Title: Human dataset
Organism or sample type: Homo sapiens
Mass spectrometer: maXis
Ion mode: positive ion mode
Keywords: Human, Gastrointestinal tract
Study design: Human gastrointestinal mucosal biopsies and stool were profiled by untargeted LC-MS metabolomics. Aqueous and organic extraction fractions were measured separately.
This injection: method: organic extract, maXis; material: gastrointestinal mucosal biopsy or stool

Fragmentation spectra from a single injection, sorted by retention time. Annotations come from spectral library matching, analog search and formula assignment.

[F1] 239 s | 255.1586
strong (>30%): 109.1008 [C8H13+] 137.0957 [C9H13O+] 139.0746 [C8H11O2+] 149.1326 [C11H17+] 151.1455 195.1373 [C12H19O2+ (loss of C2H4O2)]
medium (5-30%): 107.0855 [C8H11+] 110.1063 111.0778 119.0852 [C9H11+] 121.0980 123.1136 125.0947 [C8H13O+] 135.0798 [C9H11O+] 135.1168 [C10H15+] 150.1334 167.1423 [C11H19O+ (loss of C3H4O3)] 196.1397
What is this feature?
Composition C14H23O4+; not identified further. Confidence 0.97.

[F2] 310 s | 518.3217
strong (>30%): 184.0727 [C5H15NO4P+]
medium (5-30%): 104.1068 [C5H14NO+] 124.9991 [C2H6O4P+] 185.0743 258.1115 [C15H16NO3+] 500.3101 [C26H47NO6P+ (loss of H2O)] 518.3229 [precursor]
weak (<5%): 110.0726 121.1010 166.0630 417.2914
Which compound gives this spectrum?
LPC 18:3, C26H48NO7P, [M+H]+; lysophosphatidylcholine by its class-specific fragments. The chain is known only by its carbons and double bonds.

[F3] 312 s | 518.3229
strong (>30%): 184.0729 [C5H15NO4P+]
medium (5-30%): 104.1062 [C5H14NO+] 124.9990 [C2H6O4P+] 185.0767 518.3221 [precursor]
weak (<5%): 166.0624 258.1091 335.2560 500.3087 501.3133
Identity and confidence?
Fragments are those of a lysophosphatidylcholine. Mass fits LPC 18:3, C26H48NO7P, as [M+H]+. The chain is known only by its carbons and double bonds.

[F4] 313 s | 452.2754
strong (>30%): 311.2571 [C19H35O3+] 312.2615
medium (5-30%): 111.0821 111.1141 121.1022 237.2222 280.2609
weak (<5%): 135.1189 149.1308 155.0089 [C3H8O5P+] 173.0177 198.0461 205.0335 281.2678 305.1539 313.1980 391.2163 405.2948
Identity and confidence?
[M+H]+ of LPE 16:1, C21H42NO7P (rule-based lipid annotation). The chain is known only by its carbons and double bonds.

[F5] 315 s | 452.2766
strong (>30%): 311.2578 [C19H35O3+]
medium (5-30%): 155.0100 [C3H8O5P+] 237.2206 [C16H29O+] 280.2626 [C18H34NO+] 312.2616
weak (<5%): 95.0841 98.9834 109.0995 121.0994 123.1159 135.1161 [C10H15+] 149.1332 173.0195 [C3H10O6P+] 216.0625 219.2111 [C16H27+] 281.2663 313.2632 391.2257
Annotation?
Fragments are those of a lysophosphatidylethanolamine. Mass fits LPE 16:1, C21H42NO7P, as [M+H]+. The chain is known only by its carbons and double bonds.

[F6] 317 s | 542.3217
strong (>30%): 184.0729 [C5H15NO4P+]
medium (5-30%): 104.1072 [C5H14NO+] 124.9996 [C2H6O4P+] 141.0777 185.0793 [C9H13O4+] 219.1743 [C15H23O+] 405.0267 524.3118 [C28H47NO6P+ (loss of H2O)] 542.3186 [precursor]
weak (<5%): 113.0200 115.8588 163.0378 [C9H7O3+] 191.0706 [C11H11O3+] 212.0945 251.1826 282.0756 338.2204 434.1581
Best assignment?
LPC 20:5, C28H48NO7P, [M+H]+; lysophosphatidylcholine by its class-specific fragments. Double-bond position and branching are not determined.

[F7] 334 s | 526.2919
strong (>30%): 385.2724 [C25H37O3+] 386.2740
medium (5-30%): 91.0525 105.0695 [C8H9+] 107.0848 [C8H11+] 117.0686 [C9H9+] 131.0848 [C10H11+] 133.1022 135.1126 141.0706 143.0845 [C11H11+] 145.1014 [C11H13+] 147.1167 [C11H15+] 157.0506 159.1138 173.1299 201.1638 [C15H21+] 354.2737
Identity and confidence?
LPE 22:6, C27H44NO7P, [M+H]+; lysophosphatidylethanolamine by its class-specific fragments. Double-bond position and branching are not determined.

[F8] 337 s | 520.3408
strong (>30%): 184.0740
medium (5-30%): 104.1071 [C5H14NO+] 124.9997 [C2H6O4P+] 185.0764 520.3391 [precursor]
weak (<5%): 166.0623 258.1095 337.2734 502.3285 [C26H49NO6P+ (loss of H2O)]
Best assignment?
Level 3: LPC 18:2 | C26H50NO7P | [M+H]+. The chain is known only by its carbons and double bonds.

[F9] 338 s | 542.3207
strong (>30%): 104.1068 [C5H14NO+] 483.2469 [C23H41NaO7P+ (loss of C3H9N)]
medium (5-30%): 146.9810 [C2H5NaO4P+] 184.0735 337.2726 [C21H37O3+] 484.2500 542.3211 [precursor]
weak (<5%): 240.0990 338.2770 439.2233 473.1971 485.2545 502.3270 503.3379
Which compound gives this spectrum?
Likely formula C26H50NO7P ([M+Na]+, ion C26H50NNaO7P+). Class: Glycerophospholipids. Confidence 0.98.

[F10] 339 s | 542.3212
strong (>30%): 104.1063 [C5H14NO+] 483.2468 [C23H41NaO7P+ (loss of C3H9N)]
medium (5-30%): 146.9812 [C2H5NaO4P+] 184.0743 [C12H10NO+] 337.2733 [C21H37O3+] 484.2505 542.3202 [precursor]
weak (<5%): 105.1103 162.9444 338.2737 359.2549 439.2241 473.1958 485.2527
Best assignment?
Likely formula C26H50NO7P ([M+Na]+, ion C26H50NNaO7P+). Class: Glycerophospholipids. Confidence 0.99.

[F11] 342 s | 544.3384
strong (>30%): 184.0730 [C5H15NO4P+]
medium (5-30%): 104.1068 [C5H14NO+] 124.9999 [C2H6O4P+] 185.0759 258.1115 [C15H16NO3+] 526.3258 [C28H49NO6P+ (loss of H2O)] 544.3390 [precursor]
weak (<5%): 166.0633 186.0748 199.0356 483.2465
Annotation?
Lipid: LPC 20:4 (C28H50NO7P, [M+H]+).

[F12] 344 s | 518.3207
strong (>30%): 146.9811 [C2H5NaO4P+] 184.0733 313.2725 [C19H37O3+] 459.2463 [C21H41NaO7P+ (loss of C3H9N)]
medium (5-30%): 104.1063 [C5H14NO+] 124.9994 185.0753 240.1008 257.2451 314.2753 449.1957 460.2489 518.3193 [precursor]
weak (<5%): 109.1006 [C8H13+] 180.9543 315.2808 433.2301 [C19H39NaO7P+ (loss of C5H11N)] 502.3248
What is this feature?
Lipid LPC 16:0 (C24H50NO7P, [M+Na]+); chains and positions are not fixed. Confidence 0.95.

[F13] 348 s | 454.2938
strong (>30%): 313.2737 [C19H37O3+]
medium (5-30%): 155.0099 [C3H8O5P+] 282.2786 [C18H36NO+] 314.2761
weak (<5%): 173.0206 239.2365 283.2818 315.2792
Annotation?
Fragments are those of a lysophosphatidylethanolamine. Mass fits LPE 16:0, C21H44NO7P, as [M+H]+. The spectrum gives chain length, not branching or attachment site.

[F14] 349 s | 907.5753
strong (>30%): 313.2737 [C19H37O3+] 454.2928
medium (5-30%): 216.0632 [C5H15NO6P+] 282.2791 [C18H36NO+] 314.2763 393.2385 436.2809 437.2833 455.2951
weak (<5%): 198.0521 315.2792 456.2968
What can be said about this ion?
Composition C42H89N2O14P2+; not identified further. Class: Glycerophospholipids. Confidence 1.00.

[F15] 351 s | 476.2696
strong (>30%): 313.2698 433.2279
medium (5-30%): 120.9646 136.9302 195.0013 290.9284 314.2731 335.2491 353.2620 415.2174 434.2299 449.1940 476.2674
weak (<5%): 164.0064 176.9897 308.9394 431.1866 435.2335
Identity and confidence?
No annotation.

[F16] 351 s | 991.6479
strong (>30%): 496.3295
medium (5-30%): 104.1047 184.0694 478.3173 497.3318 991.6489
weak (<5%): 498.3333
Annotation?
Not annotated.

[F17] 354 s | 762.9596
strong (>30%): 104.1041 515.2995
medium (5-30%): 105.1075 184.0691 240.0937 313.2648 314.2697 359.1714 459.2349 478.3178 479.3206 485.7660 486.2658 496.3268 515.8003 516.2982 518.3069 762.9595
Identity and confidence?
No confident match or formula.

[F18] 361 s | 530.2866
strong (>30%): 103.0386 [C4H7O3+] 104.1059 [C5H14NO+] 119.0855 [C9H11+] 133.1006 [C10H13+] 157.0499 [C7H9O4+] 184.0735 [C5H15NO4P+] 203.1770 269.2243 [C20H29+] 389.2689 [C24H37O4+]
medium (5-30%): 105.0694 [C8H9+] 109.0999 [C8H13+] 117.0700 [C9H9+] 121.1008 [C9H13+] 147.1195 225.1135 [C15H15NO+•] 235.1694 [C15H23O2+] 330.2790 [C22H36NO+] 390.2725
What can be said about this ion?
Composition C26H45NO8P+; not identified further. Class: Glycerophospholipids. Confidence 0.98.

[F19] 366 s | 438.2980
strong (>30%): 266.2839 [C18H36N+]
medium (5-30%): 155.0097 [C3H8O5P+] 267.2867 284.2942 [C18H38NO+] 364.2607 [C18H39NO4P+ (loss of C3H6O2)] 420.2855 [C21H43NO5P+ (loss of H2O)] 438.2968 [precursor]
weak (<5%): 98.9841 [H4O4P+] 285.2970
Identity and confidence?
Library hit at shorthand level: LPE O-16:1 | C21H44NO6P | [M+H]+. The chain is known only by its carbons and double bonds. Compound class: ether lysophosphatidylethanolamine.

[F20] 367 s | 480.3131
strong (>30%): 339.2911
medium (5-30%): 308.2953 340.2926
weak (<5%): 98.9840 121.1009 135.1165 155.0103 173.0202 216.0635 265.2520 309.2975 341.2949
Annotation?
Unknown.
